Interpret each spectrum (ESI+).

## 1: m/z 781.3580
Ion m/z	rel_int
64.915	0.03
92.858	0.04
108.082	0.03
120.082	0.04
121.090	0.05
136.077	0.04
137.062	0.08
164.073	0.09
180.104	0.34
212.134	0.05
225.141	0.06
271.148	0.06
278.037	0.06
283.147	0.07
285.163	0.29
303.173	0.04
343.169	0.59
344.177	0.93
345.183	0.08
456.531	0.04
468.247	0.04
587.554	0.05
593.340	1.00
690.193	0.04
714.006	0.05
Not annotated. tR 333 s.

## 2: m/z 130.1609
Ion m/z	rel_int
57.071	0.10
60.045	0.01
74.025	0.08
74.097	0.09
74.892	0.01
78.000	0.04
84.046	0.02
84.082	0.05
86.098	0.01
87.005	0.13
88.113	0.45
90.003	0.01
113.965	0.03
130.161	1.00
The ion is C8H20N+. Class: Organonitrogen compounds. tR 336 s.
Peak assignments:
  57.071 C4H9+ loss of C4H11N
  74.097 C4H12N+ loss of C4H8
  88.113 C5H14N+ loss of C3H6
  130.161 precursor

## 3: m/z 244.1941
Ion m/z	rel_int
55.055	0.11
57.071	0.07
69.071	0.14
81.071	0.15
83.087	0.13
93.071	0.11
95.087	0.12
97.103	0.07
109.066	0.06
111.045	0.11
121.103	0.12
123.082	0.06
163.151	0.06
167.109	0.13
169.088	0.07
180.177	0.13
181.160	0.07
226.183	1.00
C13H26NO3+; most likely C13H25NO3 as [M+H]+. No structure assigned. Class: Fatty Acyls. tR 337 s.
Peak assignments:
  55.055 C4H7+
  57.071 C4H9+
  69.071 C5H9+
  81.071 C6H9+
  83.087 C6H11+
  93.071 C7H9+
  95.087 C7H11+
  97.103 C7H13+
  109.066 C7H9O+
  111.045 C6H7O2+
  121.103 C9H13+
  123.082 C8H11O+
  167.109 C10H15O2+ loss of C3H11NO
  180.177 C12H22N+ loss of CH2O2 + H2O
  181.160 C12H21O+ loss of CH5NO2
  226.183 C13H24NO2+ loss of H2O
Chance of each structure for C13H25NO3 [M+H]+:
  13-amino-13-oxotridecanoic acid, NC(=O)CCCCCCCCCCCC(=O)O (in silico), p=0.21
  other, p=0.79

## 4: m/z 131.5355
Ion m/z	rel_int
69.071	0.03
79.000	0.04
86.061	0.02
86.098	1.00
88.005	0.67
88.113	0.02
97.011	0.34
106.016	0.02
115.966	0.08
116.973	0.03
Unknown. tR 357 s.

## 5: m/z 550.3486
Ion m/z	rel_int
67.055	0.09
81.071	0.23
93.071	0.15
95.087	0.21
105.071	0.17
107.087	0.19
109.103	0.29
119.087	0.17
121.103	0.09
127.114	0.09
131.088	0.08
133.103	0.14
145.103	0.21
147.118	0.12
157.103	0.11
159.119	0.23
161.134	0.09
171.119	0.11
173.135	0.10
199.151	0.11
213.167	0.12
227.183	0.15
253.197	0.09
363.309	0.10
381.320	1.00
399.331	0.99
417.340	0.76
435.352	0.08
[M+NH4]+ of C27H48O8S: 5b-Cyprinol sulfate, CC(CCCC(CO)COS(=O)(=O)O)C1CCC2C3C(O)CC4CC(O)CCC4(C)C3CC(O)C12C, or an isomer much like it. Class: Steroids and steroid derivatives. tR 364 s.
Peak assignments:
  67.055 C5H7+
  81.071 C6H9+
  93.071 C7H9+
  95.087 C7H11+
  107.087 C8H11+
  109.103 C8H13+
  121.103 C9H13+
  127.114 C8H15O+
  133.103 C10H13+
  147.118 C11H15+
  159.119 C9H19S+
  161.134 C12H17+
  199.151 C12H23S+
  213.167 C13H25S+
  227.183 C14H27S+
  381.320 C24H45OS+
  399.331 C24H47O2S+
  417.340 C24H49O3S+
  435.352 C24H51O4S+
Chance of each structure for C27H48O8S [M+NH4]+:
  5b-Cyprinol sulfate, CC(CCCC(CO)COS(=O)(=O)O)C1CCC2C3C(O)CC4CC(O)CCC4(C)C3CC(O)C12C, p=0.36
  CC(CCCC(C)(O)COS(=O)(=O)O)C1CCC2C3C(O)CC4CC(O)CCC4(C)C3CC(O)C12C, p=0.08
  CC(COS(=O)(=O)O)C(O)CCC(C)C1CCC2C3C(O)CC4CC(O)CCC4(C)C3CC(O)C12C, p=0.04
  other, p=0.52

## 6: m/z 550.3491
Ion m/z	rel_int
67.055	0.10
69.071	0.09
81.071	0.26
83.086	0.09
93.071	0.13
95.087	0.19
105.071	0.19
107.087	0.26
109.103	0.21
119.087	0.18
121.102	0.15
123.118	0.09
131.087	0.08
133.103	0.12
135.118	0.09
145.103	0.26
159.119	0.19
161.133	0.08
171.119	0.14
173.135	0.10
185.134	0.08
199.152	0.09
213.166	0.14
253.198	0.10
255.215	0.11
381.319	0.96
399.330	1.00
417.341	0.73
[M+NH4]+ of C27H48O8S: 5b-Cyprinol sulfate, CC(CCCC(CO)COS(=O)(=O)O)C1CCC2C3C(O)CC4CC(O)CCC4(C)C3CC(O)C12C, or an isomer much like it. Class: Steroids and steroid derivatives. tR 368 s.
Peak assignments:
  67.055 C5H7+
  69.071 C5H9+
  81.071 C6H9+
  83.086 C6H11+
  93.071 C7H9+
  95.087 C7H11+
  105.071 C8H9+
  107.087 C8H11+
  109.103 C8H13+
  119.087 C9H11+
  121.102 C9H13+
  123.118 C9H15+
  135.118 C10H15+
  145.103 C8H17S+
  161.133 C12H17+
  173.135 C10H21S+
  199.152 C12H23S+
  255.215 C16H31S+
  381.319 C24H45OS+
  399.330 C24H47O2S+
  417.341 C24H49O3S+
Chance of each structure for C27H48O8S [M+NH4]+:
  5b-Cyprinol sulfate, CC(CCCC(CO)COS(=O)(=O)O)C1CCC2C3C(O)CC4CC(O)CCC4(C)C3CC(O)C12C, p=0.36
  CC(CCCC(C)(O)COS(=O)(=O)O)C1CCC2C3C(O)CC4CC(O)CCC4(C)C3CC(O)C12C, p=0.08
  CC(COS(=O)(=O)O)C(O)CCC(C)C1CCC2C3C(O)CC4CC(O)CCC4(C)C3CC(O)C12C, p=0.04
  other, p=0.52

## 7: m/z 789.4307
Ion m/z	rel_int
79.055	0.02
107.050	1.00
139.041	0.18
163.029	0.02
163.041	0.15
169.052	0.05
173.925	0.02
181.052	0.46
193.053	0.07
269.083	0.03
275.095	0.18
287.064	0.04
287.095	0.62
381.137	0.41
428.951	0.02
Unassigned. tR 376 s.

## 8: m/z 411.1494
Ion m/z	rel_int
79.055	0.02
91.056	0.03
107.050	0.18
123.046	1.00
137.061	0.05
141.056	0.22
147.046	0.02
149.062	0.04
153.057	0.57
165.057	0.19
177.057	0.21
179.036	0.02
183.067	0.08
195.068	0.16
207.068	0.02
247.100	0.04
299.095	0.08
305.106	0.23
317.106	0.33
C23H23O7+; most likely C23H22O7 as [M+H]+. No structure assigned. Class: Diarylheptanoids. tR 379 s.
Peak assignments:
  107.050 C7H7O+
  123.046 C7H7O2+
  137.061 C8H9O2+
  141.056 C7H9O3+
  153.057 C8H9O3+
  165.057 C9H9O3+
  177.057 C10H9O3+
  183.067 C9H11O4+
  195.068 C10H11O4+
  305.106 C16H17O6+
  317.106 C17H17O6+ loss of C6H6O

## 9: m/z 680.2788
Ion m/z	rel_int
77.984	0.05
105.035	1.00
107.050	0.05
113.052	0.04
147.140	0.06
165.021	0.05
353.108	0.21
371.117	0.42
Not annotated. tR 381 s.

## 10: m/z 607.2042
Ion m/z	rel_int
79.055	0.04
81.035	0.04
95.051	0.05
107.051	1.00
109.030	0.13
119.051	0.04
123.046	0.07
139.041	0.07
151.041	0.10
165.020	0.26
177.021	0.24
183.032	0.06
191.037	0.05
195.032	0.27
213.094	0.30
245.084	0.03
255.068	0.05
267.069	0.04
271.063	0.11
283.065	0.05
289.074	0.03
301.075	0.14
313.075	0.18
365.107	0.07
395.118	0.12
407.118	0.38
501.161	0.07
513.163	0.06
Not annotated. tR 382 s.

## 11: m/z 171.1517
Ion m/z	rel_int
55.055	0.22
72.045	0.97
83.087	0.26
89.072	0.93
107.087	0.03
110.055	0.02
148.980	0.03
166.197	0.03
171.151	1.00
C9H19N2O+; most likely C9H18N2O as [M+H]+. No structure assigned. tR 390 s.
Peak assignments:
  55.055 C4H7+
  72.045 C3H6NO+ loss of C6H13N
  83.087 C6H11+ loss of C3H8N2O
  89.072 C3H9N2O+ loss of C6H10
Chance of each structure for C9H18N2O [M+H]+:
  3-Cyclohexyl-1,1-dimethylurea, CN(C)C(=O)NC1CCCCC1, p=0.14
  other, p=0.86

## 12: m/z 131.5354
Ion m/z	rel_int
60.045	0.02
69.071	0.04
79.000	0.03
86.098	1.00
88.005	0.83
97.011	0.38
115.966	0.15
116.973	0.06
No confident match or formula. tR 392 s.

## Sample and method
Organism or sample type: Mus musculus
MS platform: Q Exactive
Data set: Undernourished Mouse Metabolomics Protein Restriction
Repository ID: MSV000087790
